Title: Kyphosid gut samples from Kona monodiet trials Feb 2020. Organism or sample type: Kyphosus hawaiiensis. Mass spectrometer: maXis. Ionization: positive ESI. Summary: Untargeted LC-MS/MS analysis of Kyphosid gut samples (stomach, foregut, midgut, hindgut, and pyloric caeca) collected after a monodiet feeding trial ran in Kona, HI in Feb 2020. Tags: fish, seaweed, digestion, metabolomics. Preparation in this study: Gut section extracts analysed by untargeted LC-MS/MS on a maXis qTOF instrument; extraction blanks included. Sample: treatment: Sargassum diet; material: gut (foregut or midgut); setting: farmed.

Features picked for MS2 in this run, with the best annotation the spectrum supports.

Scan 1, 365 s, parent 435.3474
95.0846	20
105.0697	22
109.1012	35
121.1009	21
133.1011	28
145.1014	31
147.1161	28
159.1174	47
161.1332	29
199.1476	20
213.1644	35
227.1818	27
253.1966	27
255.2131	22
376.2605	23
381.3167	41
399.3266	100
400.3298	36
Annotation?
The ion is C27H47O4+. Likely class: Steroids and steroid derivatives.
Peak formulas, by exact mass: 399.3266: C27H43O2+ (2 H2O lost); 381.3167: C27H41O+ (3 H2O lost); 213.1644: C16H21+; 199.1476: C15H19+; 161.1332: C12H17+; 159.1174: C12H15+; 147.1161: C11H15+; 145.1014: C11H13+; 133.1011: C10H13+; 121.1009: C9H13+; 109.1012: C8H13+; 105.0697: C8H9+; 95.0846: C7H11+

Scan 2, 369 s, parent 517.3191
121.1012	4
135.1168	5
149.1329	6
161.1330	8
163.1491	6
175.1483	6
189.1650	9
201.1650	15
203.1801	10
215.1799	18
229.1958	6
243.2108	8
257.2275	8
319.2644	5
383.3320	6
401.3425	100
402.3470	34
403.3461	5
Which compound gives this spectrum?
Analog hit: CARP toxin | CC(CCCC(CO)COS(=O)(=O)O)C1CCC2C3C(O)CC4CC(O)CCC4(C)C3CC(O)C12C | [M+H-H2O]+ | delta +2.0157 | +H2. That gives C27H49O7S+. Likely change: two more hydrogens (a reduced form). The formula is firmer than the structure.
Peak formulas, by exact mass: 401.3425: C24H49O2S+; 383.3320: C24H47OS+; 257.2275: C19H29+; 243.2108: C18H27+; 229.1958: C17H25+; 215.1799: C16H23+; 203.1801: C15H23+; 175.1483: C13H19+; 161.1330: C12H17+; 149.1329: C11H17+; 135.1168: C10H15+; 121.1012: C9H13+

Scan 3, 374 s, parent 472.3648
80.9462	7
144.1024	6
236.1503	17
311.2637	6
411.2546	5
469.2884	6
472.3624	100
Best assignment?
lyso-DGTS or lyso-DGTA betaine lipid; LDGTS 16:1; C26H49NO6; [M+H]+.
Peak formulas, by exact mass: 472.3624: C26H50NO6+ (precursor); 236.1503: C10H22NO5+; 144.1024: C7H14NO2+

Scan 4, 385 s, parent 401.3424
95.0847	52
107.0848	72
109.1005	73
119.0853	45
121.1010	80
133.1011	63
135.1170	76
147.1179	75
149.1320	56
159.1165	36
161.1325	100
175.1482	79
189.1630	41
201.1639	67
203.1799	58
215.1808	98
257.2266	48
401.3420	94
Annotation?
The ion is C27H45O2+. Likely class: Steroids and steroid derivatives.
Structure candidates, most likely first: CC(CCCC(CO)CO)C1CCC2C3C(O)CC4CC(O)CCC4(C)C3CCC12C as [M+H-2H2O]+: 0.07; 3beta-Hydroxy-5beta-cholestan-26-oic acid, CC(CCCC(C)C1CCC2C3CCC4CC(O)CCC4(C)C3CCC12C)C(=O)O as [M+H-H2O]+: 0.03; CC(CCCC(CO)CO)C1CCC2C3CCC4CC(O)CCC4(C)C3CC(O)C12C as [M+H-2H2O]+ (in silico): 0.03; not listed: 0.87
Peak formulas, by exact mass: 401.3420: C27H45O2+ (precursor); 257.2266: C19H29+; 203.1799: C15H23+; 201.1639: C15H21+; 189.1630: C14H21+; 175.1482: C13H19+; 161.1325: C12H17+; 159.1165: C12H15+; 149.1320: C11H17+; 135.1170: C10H15+; 133.1011: C10H13+; 121.1010: C9H13+; 119.0853: C9H11+; 109.1005: C8H13+; 107.0848: C8H11+; 95.0847: C7H11+

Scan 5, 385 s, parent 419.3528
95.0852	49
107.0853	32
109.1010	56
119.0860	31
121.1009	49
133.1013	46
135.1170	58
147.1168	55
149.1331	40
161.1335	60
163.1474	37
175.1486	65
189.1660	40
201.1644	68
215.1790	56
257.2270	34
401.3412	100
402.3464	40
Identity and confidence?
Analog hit: 5beta-Cholestane-3alpha,7alpha,26-triol | CC(CO)CCCC(C)C1CCC2C3C(O)CC4CC(O)CCC4(C)C3CCC12C | [M+H-H2O]+ | delta +15.9949 | +O. That gives C27H47O3+. Likely change: an extra oxygen (hydroxylated or oxidized form). The scaffold is a hypothesis.
Peak formulas, by exact mass: 401.3412: C27H45O2+ (H2O lost); 257.2270: C19H29+; 215.1790: C16H23+; 201.1644: C15H21+; 175.1486: C13H19+; 163.1474: C12H19+; 149.1331: C11H17+; 147.1168: C11H15+; 135.1170: C10H15+; 133.1013: C10H13+; 121.1009: C9H13+; 119.0860: C9H11+; 109.1010: C8H13+; 107.0853: C8H11+; 95.0852: C7H11+

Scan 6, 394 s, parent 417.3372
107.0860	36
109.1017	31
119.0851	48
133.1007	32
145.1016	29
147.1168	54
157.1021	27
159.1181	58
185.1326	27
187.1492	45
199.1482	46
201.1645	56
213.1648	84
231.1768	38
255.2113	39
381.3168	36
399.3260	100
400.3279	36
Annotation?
The ion is C27H45O3+. Likely class: Steroids and steroid derivatives.
Peak formulas, by exact mass: 399.3260: C27H43O2+ (H2O lost); 381.3168: C27H41O+ (2 H2O lost); 255.2113: C19H27+; 213.1648: C16H21+; 201.1645: C15H21+; 199.1482: C15H19+; 185.1326: C14H17+; 157.1021: C12H13+; 147.1168: C11H15+; 145.1016: C11H13+; 133.1007: C10H13+; 119.0851: C9H11+; 109.1017: C8H13+; 107.0860: C8H11+

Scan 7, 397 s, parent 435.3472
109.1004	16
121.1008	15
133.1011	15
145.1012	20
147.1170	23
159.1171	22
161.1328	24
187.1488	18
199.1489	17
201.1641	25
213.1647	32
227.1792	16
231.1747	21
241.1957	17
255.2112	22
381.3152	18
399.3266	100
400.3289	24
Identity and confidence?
[M+H-H2O]+, C27H48O5, CC(CCCC(CO)CO)C1CCC2C3C(O)CC4CC(O)CCC4(C)C3CC(O)C12C, Latimerol [level 2] Ambiguous: 5beta-Bufol (CC(CCCC(C)(O)CO)C1CCC2C3C(O)CC4CC(O)CCC4(C)C3CC(O)C12C) fits too. Class: Lipids and lipid-like molecules > Steroids and steroid derivatives.
Peak formulas, by exact mass: 399.3266: C27H43O2+ (2 H2O lost); 381.3152: C27H41O+ (3 H2O lost); 231.1747: C16H23O+; 227.1792: C17H23+; 213.1647: C16H21+; 201.1641: C15H21+; 199.1489: C15H19+; 187.1488: C14H19+; 161.1328: C12H17+; 159.1171: C12H15+; 147.1170: C11H15+; 145.1012: C11H13+; 133.1011: C10H13+; 121.1008: C9H13+; 109.1004: C8H13+

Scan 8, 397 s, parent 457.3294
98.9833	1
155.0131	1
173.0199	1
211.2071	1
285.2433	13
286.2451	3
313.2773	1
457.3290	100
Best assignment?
The ion is C27H46NaO4+. This ion alone may not settle the call.
Peak formulas, by exact mass: 457.3290: C27H46NaO4+ (precursor); 285.2433: C17H33O3+; 173.0199: C8H6NaO3+
